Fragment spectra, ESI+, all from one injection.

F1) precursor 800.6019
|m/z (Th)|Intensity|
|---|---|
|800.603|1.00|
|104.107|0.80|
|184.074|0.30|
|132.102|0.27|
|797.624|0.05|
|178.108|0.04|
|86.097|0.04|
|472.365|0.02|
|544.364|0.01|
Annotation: C48H81NO8, [M+H]+: DGCC 38:6 or an isomer (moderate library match). Only the total of carbons and double bonds is known. RT = 21.2 min.
Peak assignments: 104.107 C5H14NO+; 132.102 C6H14NO2+; 178.108 C7H16NO4+; 472.365 C26H50NO6+; 800.603 C48H82NO8+ (precursor)

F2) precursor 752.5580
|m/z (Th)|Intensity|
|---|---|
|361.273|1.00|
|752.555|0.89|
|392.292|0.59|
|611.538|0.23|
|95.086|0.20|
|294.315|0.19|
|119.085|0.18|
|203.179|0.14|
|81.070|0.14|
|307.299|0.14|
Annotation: Lipid PE O-38:5 (C43H78NO7P, [M+H]+); chains and positions are not fixed. Confidence 0.94. RT = 20.5 min.
Peak assignments: 81.070 C6H9+; 95.086 C7H11+; 119.085 C9H11+; 203.179 C15H23+; 294.315 C20H40N+; 307.299 C21H39O+; 361.273 C23H37O3+; 392.292 C20H43NO4P+; 611.538 C41H71O3+; 752.555 C43H79NO7P+ (precursor)

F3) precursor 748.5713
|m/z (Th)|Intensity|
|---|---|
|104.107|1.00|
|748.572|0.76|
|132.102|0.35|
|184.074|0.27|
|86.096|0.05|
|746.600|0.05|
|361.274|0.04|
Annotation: Best ion formula, uncertain: C44H78NO8+. RT = 21.3 min.
Peak assignments: 86.096 C5H12N+; 104.107 C5H14NO+; 132.102 C6H14NO2+; 748.572 C44H78NO8+ (precursor)

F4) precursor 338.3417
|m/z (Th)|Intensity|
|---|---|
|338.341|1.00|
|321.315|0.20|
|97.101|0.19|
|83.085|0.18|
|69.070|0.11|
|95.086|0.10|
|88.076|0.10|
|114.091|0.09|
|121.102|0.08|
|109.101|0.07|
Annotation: Level 3: C22H43NO | [M+H]+ | FA 22:1 amide or isomer. The chain is known only by its carbons and double bonds. RT = 20.1 min.
Peak assignments: 69.070 C5H9+; 83.085 C6H11+; 95.086 C7H11+; 97.101 C7H13+; 109.101 C8H13+; 114.091 C6H12NO+; 121.102 C9H13+; 321.315 C22H41O+ (loss of NH3); 338.341 C22H44NO+ (precursor)

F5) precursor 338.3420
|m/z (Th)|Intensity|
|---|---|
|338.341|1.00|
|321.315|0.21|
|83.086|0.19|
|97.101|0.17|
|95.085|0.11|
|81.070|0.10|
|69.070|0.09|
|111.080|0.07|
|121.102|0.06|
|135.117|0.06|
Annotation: Level 3: C22H43NO | [M+H]+ | FA 22:1 amide or isomer. Double-bond position and branching are not determined. RT = 20.4 min.
Peak assignments: 69.070 C5H9+; 81.070 C6H9+; 83.086 C6H11+; 95.085 C7H11+; 97.101 C7H13+; 111.080 C7H11O+; 121.102 C9H13+; 135.117 C10H15+; 321.315 C22H41O+ (loss of NH3); 338.341 C22H44NO+ (precursor)

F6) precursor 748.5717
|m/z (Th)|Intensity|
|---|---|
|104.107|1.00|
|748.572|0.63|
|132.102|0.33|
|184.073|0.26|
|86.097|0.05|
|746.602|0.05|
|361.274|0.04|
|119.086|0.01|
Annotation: Best ion formula, uncertain: C44H78NO8+. RT = 21.3 min.
Peak assignments: 86.097 C5H12N+; 104.107 C5H14NO+; 132.102 C6H14NO2+; 748.572 C44H78NO8+ (precursor)

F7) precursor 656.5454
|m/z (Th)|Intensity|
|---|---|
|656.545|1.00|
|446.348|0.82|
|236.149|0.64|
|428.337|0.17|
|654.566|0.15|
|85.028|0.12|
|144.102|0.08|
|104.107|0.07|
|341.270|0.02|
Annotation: Lipid: DGTS 28:0 (C38H73NO7, [M+H]+). RT = 21.9 min.
Peak assignments: 85.028 C4H5O2+; 144.102 C7H14NO2+; 236.149 C10H22NO5+; 428.337 C24H46NO5+; 446.348 C24H48NO6+; 656.545 C38H74NO7+ (precursor)

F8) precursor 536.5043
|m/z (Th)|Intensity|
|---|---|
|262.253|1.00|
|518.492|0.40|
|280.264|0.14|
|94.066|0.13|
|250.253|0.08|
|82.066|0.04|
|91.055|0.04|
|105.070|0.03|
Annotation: Likely formula C34H65NO3 ([M+H]+, ion C34H66NO3+). Confidence 0.95. RT = 21.5 min.
Peak assignments: 94.066 C6H8N+; 250.253 C17H32N+; 262.253 C18H32N+; 280.264 C18H34NO+; 518.492 C34H64NO2+ (loss of H2O)

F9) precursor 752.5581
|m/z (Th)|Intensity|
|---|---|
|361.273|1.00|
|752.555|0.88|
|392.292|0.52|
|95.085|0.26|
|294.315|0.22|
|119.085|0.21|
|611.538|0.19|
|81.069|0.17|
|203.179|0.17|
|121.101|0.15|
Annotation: Lipid PE O-38:5 (C43H78NO7P, [M+H]+); chains and positions are not fixed. Confidence 0.92. RT = 20.8 min.
Peak assignments: 81.069 C6H9+; 95.085 C7H11+; 119.085 C9H11+; 121.101 C9H13+; 203.179 C15H23+; 294.315 C20H40N+; 361.273 C23H37O3+; 392.292 C20H43NO4P+; 611.538 C41H71O3+; 752.555 C43H79NO7P+ (precursor)

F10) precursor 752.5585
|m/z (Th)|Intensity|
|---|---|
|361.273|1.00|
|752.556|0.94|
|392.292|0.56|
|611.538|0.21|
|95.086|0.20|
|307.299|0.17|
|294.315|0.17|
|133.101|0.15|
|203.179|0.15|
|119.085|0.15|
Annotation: The ion is C43H79NO7P+. Confidence 1.00. RT = 20.6 min.
Peak assignments: 95.086 C7H11+; 119.085 C9H11+; 133.101 C10H13+; 203.179 C15H23+; 294.315 C20H40N+; 307.299 C21H39O+; 361.273 C23H37O3+; 611.538 C41H71O3+; 752.556 C43H79NO7P+ (precursor)

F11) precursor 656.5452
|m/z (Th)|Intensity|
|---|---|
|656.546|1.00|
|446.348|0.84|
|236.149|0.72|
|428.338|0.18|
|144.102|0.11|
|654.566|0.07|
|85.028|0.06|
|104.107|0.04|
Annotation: DGTS or DGTA betaine lipid; DGTS 28:0; C38H73NO7; [M+H]+. RT = 22.1 min.
Peak assignments: 85.028 C4H5O2+; 144.102 C7H14NO2+; 236.149 C10H22NO5+; 428.338 C24H46NO5+; 446.348 C24H48NO6+; 656.546 C38H74NO7+ (precursor)

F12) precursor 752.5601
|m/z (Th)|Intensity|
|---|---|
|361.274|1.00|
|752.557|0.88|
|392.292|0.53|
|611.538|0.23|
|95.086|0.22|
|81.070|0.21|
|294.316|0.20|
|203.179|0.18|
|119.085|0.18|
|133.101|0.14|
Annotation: The ion is C43H79NO7P+. Confidence 1.00. RT = 20.1 min.
Peak assignments: 81.070 C6H9+; 95.086 C7H11+; 119.085 C9H11+; 133.101 C10H13+; 203.179 C15H23+; 294.316 C20H40N+; 361.274 C23H37O3+; 611.538 C41H71O3+; 752.557 C43H79NO7P+ (precursor)

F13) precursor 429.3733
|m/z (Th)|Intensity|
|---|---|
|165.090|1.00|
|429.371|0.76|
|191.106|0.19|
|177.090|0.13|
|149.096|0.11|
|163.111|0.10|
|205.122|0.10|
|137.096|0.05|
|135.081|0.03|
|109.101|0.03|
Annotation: The ion is C29H49O2+. Confidence 0.99. RT = 20.2 min.
Peak assignments: 137.096 C9H13O+; 149.096 C10H13O+; 163.111 C11H15O+; 165.090 C10H13O2+; 177.090 C11H13O2+; 191.106 C12H15O2+; 205.122 C13H17O2+; 429.371 C29H49O2+ (precursor)

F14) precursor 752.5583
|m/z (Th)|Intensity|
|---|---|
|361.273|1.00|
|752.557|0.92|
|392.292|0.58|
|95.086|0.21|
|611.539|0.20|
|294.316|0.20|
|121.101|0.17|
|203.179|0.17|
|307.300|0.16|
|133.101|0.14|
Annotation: Lipid PE O-38:5 (C43H78NO7P, [M+H]+); chains and positions are not fixed. Confidence 0.93. RT = 20.8 min.
Peak assignments: 95.086 C7H11+; 121.101 C9H13+; 133.101 C10H13+; 203.179 C15H23+; 294.316 C20H40N+; 307.300 C21H39O+; 361.273 C23H37O3+; 611.539 C41H71O3+; 752.557 C43H79NO7P+ (precursor)

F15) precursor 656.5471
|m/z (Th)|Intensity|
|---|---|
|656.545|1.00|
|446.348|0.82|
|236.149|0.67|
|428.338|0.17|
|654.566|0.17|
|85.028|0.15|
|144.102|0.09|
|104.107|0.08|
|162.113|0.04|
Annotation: Fragments are those of a DGTS or DGTA betaine lipid. Mass fits DGTS 28:0, C38H73NO7, as [M+H]+. Only the total of carbons and double bonds is known. RT = 21.9 min.
Peak assignments: 85.028 C4H5O2+; 144.102 C7H14NO2+; 162.113 C7H16NO3+; 236.149 C10H22NO5+; 428.338 C24H46NO5+; 446.348 C24H48NO6+; 656.545 C38H74NO7+ (precursor)

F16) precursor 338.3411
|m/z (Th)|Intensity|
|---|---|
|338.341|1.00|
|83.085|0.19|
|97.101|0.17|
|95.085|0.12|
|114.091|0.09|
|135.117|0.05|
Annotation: Likely formula C22H43NO ([M+H]+, ion C22H44NO+). Confidence 0.77. RT = 22.2 min.
Peak assignments: 83.085 C6H11+; 95.085 C7H11+; 97.101 C7H13+; 114.091 C6H12NO+; 135.117 C10H15+; 338.341 C22H44NO+ (precursor)

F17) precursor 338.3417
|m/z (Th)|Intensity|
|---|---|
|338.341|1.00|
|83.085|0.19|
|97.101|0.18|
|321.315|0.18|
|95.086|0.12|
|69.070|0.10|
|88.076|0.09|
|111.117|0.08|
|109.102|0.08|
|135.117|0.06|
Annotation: Level 3: C22H43NO | [M+H]+ | FA 22:1 amide or isomer. The chain is known only by its carbons and double bonds. RT = 20.2 min.
Peak assignments: 69.070 C5H9+; 83.085 C6H11+; 95.086 C7H11+; 97.101 C7H13+; 109.102 C8H13+; 111.117 C8H15+; 135.117 C10H15+; 321.315 C22H41O+ (loss of NH3); 338.341 C22H44NO+ (precursor)

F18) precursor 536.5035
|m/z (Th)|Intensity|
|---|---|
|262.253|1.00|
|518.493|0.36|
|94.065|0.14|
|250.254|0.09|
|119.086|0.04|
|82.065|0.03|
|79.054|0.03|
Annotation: Likely formula C34H65NO3 ([M+H]+, ion C34H66NO3+). Confidence 0.93. RT = 21.6 min.
Peak assignments: 94.065 C6H8N+; 119.086 C9H11+; 250.254 C17H32N+; 262.253 C18H32N+; 518.493 C34H64NO2+ (loss of H2O)

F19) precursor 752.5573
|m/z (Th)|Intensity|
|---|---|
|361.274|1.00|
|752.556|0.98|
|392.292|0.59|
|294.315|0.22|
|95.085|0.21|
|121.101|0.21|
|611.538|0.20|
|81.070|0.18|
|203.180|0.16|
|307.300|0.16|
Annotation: Likely formula C43H78NO7P ([M+H]+, ion C43H79NO7P+). Confidence 0.93. RT = 20.6 min.
Peak assignments: 81.070 C6H9+; 95.085 C7H11+; 121.101 C9H13+; 203.180 C15H23+; 294.315 C20H40N+; 307.300 C21H39O+; 361.274 C23H37O3+; 611.538 C41H71O3+; 752.556 C43H79NO7P+ (precursor)

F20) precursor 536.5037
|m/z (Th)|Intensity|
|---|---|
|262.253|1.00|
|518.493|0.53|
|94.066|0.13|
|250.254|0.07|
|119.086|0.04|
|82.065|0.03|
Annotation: Likely formula C34H65NO3 ([M+H]+, ion C34H66NO3+). Confidence 1.00. RT = 21.5 min.
Peak assignments: 94.066 C6H8N+; 250.254 C17H32N+; 262.253 C18H32N+; 518.493 C34H64NO2+ (loss of H2O)

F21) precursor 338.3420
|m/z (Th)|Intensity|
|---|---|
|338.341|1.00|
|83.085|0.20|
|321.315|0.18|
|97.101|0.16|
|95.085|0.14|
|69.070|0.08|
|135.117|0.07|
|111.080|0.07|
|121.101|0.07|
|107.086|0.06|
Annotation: Tentative: FA 22:1 amide (C22H43NO, [M+H]+). Double-bond position and branching are not determined. RT = 20.4 min.
Peak assignments: 69.070 C5H9+; 83.085 C6H11+; 95.085 C7H11+; 97.101 C7H13+; 107.086 C8H11+; 121.101 C9H13+; 135.117 C10H15+; 321.315 C22H41O+ (loss of NH3); 338.341 C22H44NO+ (precursor)

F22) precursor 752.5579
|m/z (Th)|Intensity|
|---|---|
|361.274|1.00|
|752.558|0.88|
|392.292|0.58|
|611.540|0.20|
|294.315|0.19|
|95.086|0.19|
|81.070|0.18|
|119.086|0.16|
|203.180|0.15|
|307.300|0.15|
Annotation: The ion is C43H79NO7P+. Confidence 0.99. RT = 20.3 min.
Peak assignments: 81.070 C6H9+; 95.086 C7H11+; 119.086 C9H11+; 203.180 C15H23+; 294.315 C20H40N+; 307.300 C21H39O+; 361.274 C23H37O3+; 611.540 C41H71O3+; 752.558 C43H79NO7P+ (precursor)

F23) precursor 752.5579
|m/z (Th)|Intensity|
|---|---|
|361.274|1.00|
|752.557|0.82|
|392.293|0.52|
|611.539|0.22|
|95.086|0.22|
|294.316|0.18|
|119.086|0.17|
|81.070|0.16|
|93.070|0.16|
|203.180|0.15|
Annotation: Likely formula C43H78NO7P ([M+H]+, ion C43H79NO7P+). Likely class: Glycerophospholipids. Confidence 0.94. RT = 20.3 min.
Peak assignments: 81.070 C6H9+; 93.070 C7H9+; 95.086 C7H11+; 119.086 C9H11+; 203.180 C15H23+; 294.316 C20H40N+; 361.274 C23H37O3+; 611.539 C41H71O3+; 752.557 C43H79NO7P+ (precursor)

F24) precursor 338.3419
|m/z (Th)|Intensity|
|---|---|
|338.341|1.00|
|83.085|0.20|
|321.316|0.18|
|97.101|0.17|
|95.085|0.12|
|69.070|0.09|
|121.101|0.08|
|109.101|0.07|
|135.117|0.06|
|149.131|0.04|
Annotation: [M+H]+ of C22H43NO. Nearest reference: FA 22:1 amide; the fit is partial. RT = 20.6 min.
Peak assignments: 69.070 C5H9+; 83.085 C6H11+; 95.085 C7H11+; 97.101 C7H13+; 109.101 C8H13+; 121.101 C9H13+; 135.117 C10H15+; 321.316 C22H41O+ (loss of NH3); 338.341 C22H44NO+ (precursor)

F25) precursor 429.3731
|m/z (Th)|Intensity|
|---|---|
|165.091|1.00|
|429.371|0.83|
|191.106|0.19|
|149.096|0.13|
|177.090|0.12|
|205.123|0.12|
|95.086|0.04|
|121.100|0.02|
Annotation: The ion is C29H49O2+. Confidence 0.98. RT = 20.2 min.
Possible structures for C29H48O2 [M+H]+ (probability): 0.26 Cc1c(C)c2c(c(C)c1O)CCC(C)(C=CCC(C)CCCC(C)CCCC(C)C)O2; 0.74 not listed
Peak assignments: 149.096 C10H13O+; 165.091 C10H13O2+; 177.090 C11H13O2+; 191.106 C12H15O2+; 205.123 C13H17O2+; 429.371 C29H49O2+ (precursor)

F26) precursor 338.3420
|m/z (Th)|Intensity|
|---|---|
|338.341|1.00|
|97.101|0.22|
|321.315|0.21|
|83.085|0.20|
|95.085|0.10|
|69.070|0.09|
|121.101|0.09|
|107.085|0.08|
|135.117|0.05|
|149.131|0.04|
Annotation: [M+H]+ of C22H43NO. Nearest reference: FA 22:1 amide; the fit is partial. Double-bond position and branching are not determined. RT = 20.7 min.
Peak assignments: 69.070 C5H9+; 83.085 C6H11+; 95.085 C7H11+; 97.101 C7H13+; 107.085 C8H11+; 121.101 C9H13+; 135.117 C10H15+; 321.315 C22H41O+ (loss of NH3); 338.341 C22H44NO+ (precursor)

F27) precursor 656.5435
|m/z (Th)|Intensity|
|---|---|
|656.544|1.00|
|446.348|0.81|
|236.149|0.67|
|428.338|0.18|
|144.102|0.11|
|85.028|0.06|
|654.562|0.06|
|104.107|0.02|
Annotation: DGTS 28:0, C38H73NO7, [M+H]+; DGTS or DGTA betaine lipid by its class-specific fragments. Only the total of carbons and double bonds is known. RT = 22.2 min.
Peak assignments: 85.028 C4H5O2+; 144.102 C7H14NO2+; 236.149 C10H22NO5+; 428.338 C24H46NO5+; 446.348 C24H48NO6+; 656.544 C38H74NO7+ (precursor)

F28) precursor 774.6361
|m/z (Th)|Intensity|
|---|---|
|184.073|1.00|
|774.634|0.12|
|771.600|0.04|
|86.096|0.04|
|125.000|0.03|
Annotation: Lipid PC O-36:1 (C44H88NO7P, [M+H]+); chains and positions are not fixed. Confidence 0.99. RT = 20.2 min

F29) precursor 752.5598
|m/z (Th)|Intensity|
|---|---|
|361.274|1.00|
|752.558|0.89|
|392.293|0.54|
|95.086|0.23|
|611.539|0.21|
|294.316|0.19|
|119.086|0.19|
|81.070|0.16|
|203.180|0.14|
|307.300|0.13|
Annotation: Likely formula C43H78NO7P ([M+H]+, ion C43H79NO7P+). Confidence 0.94. RT = 20.3 min.
Peak assignments: 81.070 C6H9+; 95.086 C7H11+; 119.086 C9H11+; 203.180 C15H23+; 294.316 C20H40N+; 307.300 C21H39O+; 361.274 C23H37O3+; 611.539 C41H71O3+; 752.558 C43H79NO7P+ (precursor)

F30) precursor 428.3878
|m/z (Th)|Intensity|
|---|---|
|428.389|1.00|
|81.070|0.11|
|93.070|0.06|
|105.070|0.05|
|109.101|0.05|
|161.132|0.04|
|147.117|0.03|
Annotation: Best ion formula, uncertain: C29H50NO+. Confidence 0.78. RT = 21.6 min.
Peak assignments: 81.070 C6H9+; 93.070 C7H9+; 105.070 C8H9+; 109.101 C8H13+; 147.117 C11H15+; 161.132 C12H17+; 428.389 C29H50NO+ (precursor)

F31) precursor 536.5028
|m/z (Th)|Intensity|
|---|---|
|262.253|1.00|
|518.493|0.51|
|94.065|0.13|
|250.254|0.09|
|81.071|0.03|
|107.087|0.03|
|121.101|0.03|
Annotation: Likely formula C34H65NO3 ([M+H]+, ion C34H66NO3+). Confidence 1.00. RT = 21.3 min.
Peak assignments: 94.065 C6H8N+; 262.253 C18H32N+; 518.493 C34H64NO2+ (loss of H2O)

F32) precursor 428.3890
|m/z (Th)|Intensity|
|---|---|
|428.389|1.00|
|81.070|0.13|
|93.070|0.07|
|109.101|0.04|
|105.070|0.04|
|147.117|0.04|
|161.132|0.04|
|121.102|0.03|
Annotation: Best ion formula, uncertain: C29H50NO+. Confidence 0.78. RT = 21.4 min.
Peak assignments: 81.070 C6H9+; 93.070 C7H9+; 105.070 C8H9+; 109.101 C8H13+; 121.102 C9H13+; 147.117 C11H15+; 161.132 C12H17+; 428.389 C29H50NO+ (precursor)

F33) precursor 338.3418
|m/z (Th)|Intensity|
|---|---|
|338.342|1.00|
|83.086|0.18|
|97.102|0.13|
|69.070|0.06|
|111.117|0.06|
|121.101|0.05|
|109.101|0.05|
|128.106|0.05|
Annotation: Likely formula C22H43NO ([M+H]+, ion C22H44NO+). Confidence 0.90. RT = 21.2 min.
Peak assignments: 69.070 C5H9+; 83.086 C6H11+; 97.102 C7H13+; 109.101 C8H13+; 111.117 C8H15+; 121.101 C9H13+; 128.106 C7H14NO+; 338.342 C22H44NO+ (precursor)

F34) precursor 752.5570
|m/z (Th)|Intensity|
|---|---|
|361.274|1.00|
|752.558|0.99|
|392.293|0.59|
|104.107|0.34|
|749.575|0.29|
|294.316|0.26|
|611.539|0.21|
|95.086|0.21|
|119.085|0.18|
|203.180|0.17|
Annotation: The ion is C43H79NO7P+. Confidence 1.00. RT = 21.1 min.
Peak assignments: 95.086 C7H11+; 104.107 C5H14NO+; 119.085 C9H11+; 203.180 C15H23+; 294.316 C20H40N+; 361.274 C23H37O3+; 611.539 C41H71O3+; 752.558 C43H79NO7P+ (precursor)

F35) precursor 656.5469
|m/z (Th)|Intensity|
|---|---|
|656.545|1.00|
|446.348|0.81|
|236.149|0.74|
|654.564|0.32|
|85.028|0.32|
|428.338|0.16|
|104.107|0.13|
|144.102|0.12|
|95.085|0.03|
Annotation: Fragments are those of a DGTS or DGTA betaine lipid. Mass fits DGTS 28:0, C38H73NO7, as [M+H]+. Sum composition; the individual chains are not resolved. RT = 21.8 min.
Peak assignments: 85.028 C4H5O2+; 95.085 C7H11+; 144.102 C7H14NO2+; 236.149 C10H22NO5+; 428.338 C24H46NO5+; 446.348 C24H48NO6+; 656.545 C38H74NO7+ (precursor)

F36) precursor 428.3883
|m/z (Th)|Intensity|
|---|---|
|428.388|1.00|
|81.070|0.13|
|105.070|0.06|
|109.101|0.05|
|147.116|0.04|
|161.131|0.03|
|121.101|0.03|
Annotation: Best ion formula, uncertain: C29H50NO+. Confidence 0.78. RT = 21.6 min.
Peak assignments: 81.070 C6H9+; 105.070 C8H9+; 109.101 C8H13+; 121.101 C9H13+; 147.116 C11H15+; 161.131 C12H17+; 428.388 C29H50NO+ (precursor)

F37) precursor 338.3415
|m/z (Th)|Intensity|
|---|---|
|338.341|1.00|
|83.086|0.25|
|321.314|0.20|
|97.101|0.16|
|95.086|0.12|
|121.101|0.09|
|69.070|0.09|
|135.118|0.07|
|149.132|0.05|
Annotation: Level 3: C22H43NO | [M+H]+ | FA 22:1 amide or isomer. RT = 20.9 min.
Peak assignments: 69.070 C5H9+; 83.086 C6H11+; 95.086 C7H11+; 97.101 C7H13+; 121.101 C9H13+; 135.118 C10H15+; 149.132 C11H17+; 321.314 C22H41O+ (loss of NH3); 338.341 C22H44NO+ (precursor)

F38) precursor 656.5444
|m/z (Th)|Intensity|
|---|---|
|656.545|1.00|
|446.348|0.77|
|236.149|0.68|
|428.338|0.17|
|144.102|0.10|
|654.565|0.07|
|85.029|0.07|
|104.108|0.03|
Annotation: [M+H]+ of DGTS 28:0, C38H73NO7 (rule-based lipid annotation). Only the total of carbons and double bonds is known. RT = 22.1 min.
Peak assignments: 85.029 C4H5O2+; 144.102 C7H14NO2+; 236.149 C10H22NO5+; 428.338 C24H46NO5+; 446.348 C24H48NO6+; 656.545 C38H74NO7+ (precursor)

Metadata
Sample origin: Orbicella faveolata
MS platform: impact II
Preparation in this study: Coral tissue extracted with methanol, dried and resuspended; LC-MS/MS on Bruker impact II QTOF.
Health: healthy (SCTLD absent)
Setting: ECA
Time: Fall
Material: coral tissue extract
Title: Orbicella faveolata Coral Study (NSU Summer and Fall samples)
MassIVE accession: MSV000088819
